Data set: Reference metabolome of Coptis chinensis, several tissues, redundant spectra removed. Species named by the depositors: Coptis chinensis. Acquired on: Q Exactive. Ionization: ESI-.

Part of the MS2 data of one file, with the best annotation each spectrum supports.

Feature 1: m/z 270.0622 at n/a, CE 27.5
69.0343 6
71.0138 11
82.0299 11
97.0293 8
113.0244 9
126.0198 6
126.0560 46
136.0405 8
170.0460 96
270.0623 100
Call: Likely formula C11H13NO7 ([M-H]-, ion C11H12NO7-).
Peak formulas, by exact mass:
  69.0343 C4H5O-
  71.0138 C3H3O2- (loss of C8H9NO5)
  82.0299 C4H4NO- (loss of C7H8O6)
  97.0293 C5H5O2- (loss of C6H7NO5)
  113.0244 C5H5O3- (loss of C6H7NO4)
  126.0198 C5H4NO3- (loss of C6H8O4)
  126.0560 C6H8NO2- (loss of C5H4O5)
  136.0405 C7H6NO2- (loss of C4H6O5)
  170.0460 C7H8NO4- (loss of C4H4O3)
  270.0623 C11H12NO7- (precursor)

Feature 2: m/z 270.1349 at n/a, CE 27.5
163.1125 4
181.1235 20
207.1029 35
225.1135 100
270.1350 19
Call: Best ion formula, uncertain: C13H20NO5-.
Peak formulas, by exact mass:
  181.1235 C11H17O2- (loss of C2H3NO3)
  207.1029 C12H15O3- (loss of CH5NO2)
  225.1135 C12H17O4- (loss of CH3NO)
  270.1350 C13H20NO5- (precursor)

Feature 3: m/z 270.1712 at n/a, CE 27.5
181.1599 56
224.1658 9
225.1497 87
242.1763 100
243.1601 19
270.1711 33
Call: The ion is C14H24NO4-.
Peak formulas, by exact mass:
  181.1599 C12H21O- (loss of C2H3NO3)
  224.1658 C13H22NO2- (loss of CH2O2)
  225.1497 C13H21O3- (loss of CH3NO)
  242.1763 C13H24NO3- (loss of CO)
  243.1601 C13H23O4- (loss of HCN)
  270.1711 C14H24NO4- (precursor)

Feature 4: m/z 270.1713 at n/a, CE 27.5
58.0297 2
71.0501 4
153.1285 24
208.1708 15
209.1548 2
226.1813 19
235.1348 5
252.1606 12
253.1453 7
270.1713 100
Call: The ion is C14H24NO4-.
Peak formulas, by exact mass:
  58.0297 C2H4NO-
  71.0501 C4H7O- (loss of C10H17NO3)
  153.1285 C10H17O- (loss of C4H7NO3)
  208.1708 C13H22NO- (loss of CH2O3)
  209.1548 C13H21O2- (loss of CH3NO2)
  226.1813 C13H24NO2- (loss of CO2)
  235.1348 C14H19O3- (loss of H2O + NH3)
  252.1606 C14H22NO3- (loss of H2O)
  253.1453 C14H21O4- (loss of NH3)
  270.1713 C14H24NO4- (precursor)

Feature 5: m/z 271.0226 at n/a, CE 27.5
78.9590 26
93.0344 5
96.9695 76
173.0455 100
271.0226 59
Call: The ion is C7H12O9P-.
Peak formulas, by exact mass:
  78.9590 O3P- (loss of C7H12O6)
  93.0344 C6H5O- (loss of CH7O8P)
  96.9695 H2O4P- (loss of C7H10O5)
  173.0455 C7H9O5- (loss of H3PO4)
  271.0226 C7H12O9P- (precursor)

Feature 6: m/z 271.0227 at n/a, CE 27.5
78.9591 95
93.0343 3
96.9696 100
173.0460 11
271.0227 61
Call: Likely formula C7H13O9P ([M-H]-, ion C7H12O9P-).
Peak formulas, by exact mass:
  78.9591 O3P- (loss of C7H12O6)
  96.9696 H2O4P- (loss of C7H10O5)
  173.0460 C7H9O5- (loss of H3PO4)
  271.0227 C7H12O9P- (precursor)
Candidates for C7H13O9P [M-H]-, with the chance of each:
  O=C(O)C1(O)CC(O)C(O)C(OP(=O)(O)O)C1 (21%)
  none of these (79%)

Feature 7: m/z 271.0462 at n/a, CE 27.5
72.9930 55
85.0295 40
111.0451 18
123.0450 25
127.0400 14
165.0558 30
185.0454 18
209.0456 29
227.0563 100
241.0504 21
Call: Likely formula C11H12O8 ([M-H]-, ion C11H11O8-).
Peak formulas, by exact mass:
  72.9930 C2HO3- (loss of C9H10O5)
  85.0295 C4H5O2- (loss of C7H6O6)
  111.0451 C6H7O2- (loss of C5H4O6)
  123.0450 C7H7O2- (loss of C4H4O6)
  127.0400 C6H7O3- (loss of C5H4O5)
  165.0558 C9H9O3- (loss of C2H2O5)
  185.0454 C8H9O5- (loss of C3H2O3)
  209.0456 C10H9O5- (loss of CH2O3)
  227.0563 C10H11O6- (loss of CO2)

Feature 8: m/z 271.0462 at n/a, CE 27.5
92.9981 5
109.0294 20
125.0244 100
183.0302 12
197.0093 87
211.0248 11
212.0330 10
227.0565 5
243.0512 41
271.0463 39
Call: The ion is C11H11O8-.
Peak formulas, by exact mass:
  109.0294 C6H5O2- (loss of C5H6O6)
  125.0244 C6H5O3- (loss of C5H6O5)
  183.0302 C8H7O5- (loss of C3H4O3)
  197.0093 C8H5O6- (loss of C3H6O2)
  211.0248 C9H7O6- (loss of C2H4O2)
  212.0330 C9H8O6-•
  227.0565 C10H11O6- (loss of CO2)
  243.0512 C10H11O7- (loss of CO)
  271.0463 C11H11O8- (precursor)

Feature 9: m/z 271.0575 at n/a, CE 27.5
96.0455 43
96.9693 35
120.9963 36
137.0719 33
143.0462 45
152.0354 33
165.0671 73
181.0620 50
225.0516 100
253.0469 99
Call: The ion is C10H11N2O7-. Class: Carboxylic acids and derivatives.
Peak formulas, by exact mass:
  96.0455 C5H6NO- (loss of C5H5NO6)
  137.0719 C7H9N2O- (loss of C3H2O6)
  143.0462 C5H7N2O3- (loss of C5H4O4)
  152.0354 C7H6NO3- (loss of C3H5NO4)
  165.0671 C8H9N2O2- (loss of C2H2O5)
  181.0620 C8H9N2O3- (loss of C2H2O4)
  225.0516 C9H9N2O5- (loss of CH2O2)
  253.0469 C10H9N2O6- (loss of H2O)

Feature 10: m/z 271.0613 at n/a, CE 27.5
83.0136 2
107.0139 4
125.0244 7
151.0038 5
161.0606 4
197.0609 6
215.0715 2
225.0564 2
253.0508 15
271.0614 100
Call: The ion is C15H11O5-.
Peak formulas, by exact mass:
  83.0136 C4H3O2- (loss of C11H8O3)
  125.0244 C6H5O3- (loss of C9H6O2)
  197.0609 C13H9O2- (loss of C2H2O3)
  215.0715 C13H11O3- (loss of C2O2)
  225.0564 C14H9O3- (loss of CH2O2)
  253.0508 C15H9O4- (loss of H2O)
  271.0614 C15H11O5- (precursor)

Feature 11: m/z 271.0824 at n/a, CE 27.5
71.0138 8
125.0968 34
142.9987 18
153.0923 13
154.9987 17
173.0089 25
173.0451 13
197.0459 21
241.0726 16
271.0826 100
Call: The ion is C12H15O7-.
Peak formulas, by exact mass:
  71.0138 C3H3O2-
  125.0968 C8H13O- (loss of C4H2O6)
  142.9987 C5H3O5- (loss of C7H12O2)
  153.0923 C9H13O2- (loss of C3H2O5)
  173.0089 C6H5O6- (loss of C6H10O)
  173.0451 C7H9O5- (loss of C5H6O2)
  197.0459 C9H9O5- (loss of C3H6O2)
  241.0726 C11H13O6- (loss of CH2O)
  271.0826 C12H15O7- (precursor)

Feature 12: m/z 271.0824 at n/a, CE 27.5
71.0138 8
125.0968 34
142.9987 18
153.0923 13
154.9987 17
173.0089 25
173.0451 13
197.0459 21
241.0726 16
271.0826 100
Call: The ion is C12H15O7-.
Peak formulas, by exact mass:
  71.0138 C3H3O2-
  125.0968 C8H13O- (loss of C4H2O6)
  142.9987 C5H3O5- (loss of C7H12O2)
  153.0923 C9H13O2- (loss of C3H2O5)
  173.0089 C6H5O6- (loss of C6H10O)
  173.0451 C7H9O5- (loss of C5H6O2)
  197.0459 C9H9O5- (loss of C3H6O2)
  241.0726 C11H13O6- (loss of CH2O)
  271.0826 C12H15O7- (precursor)
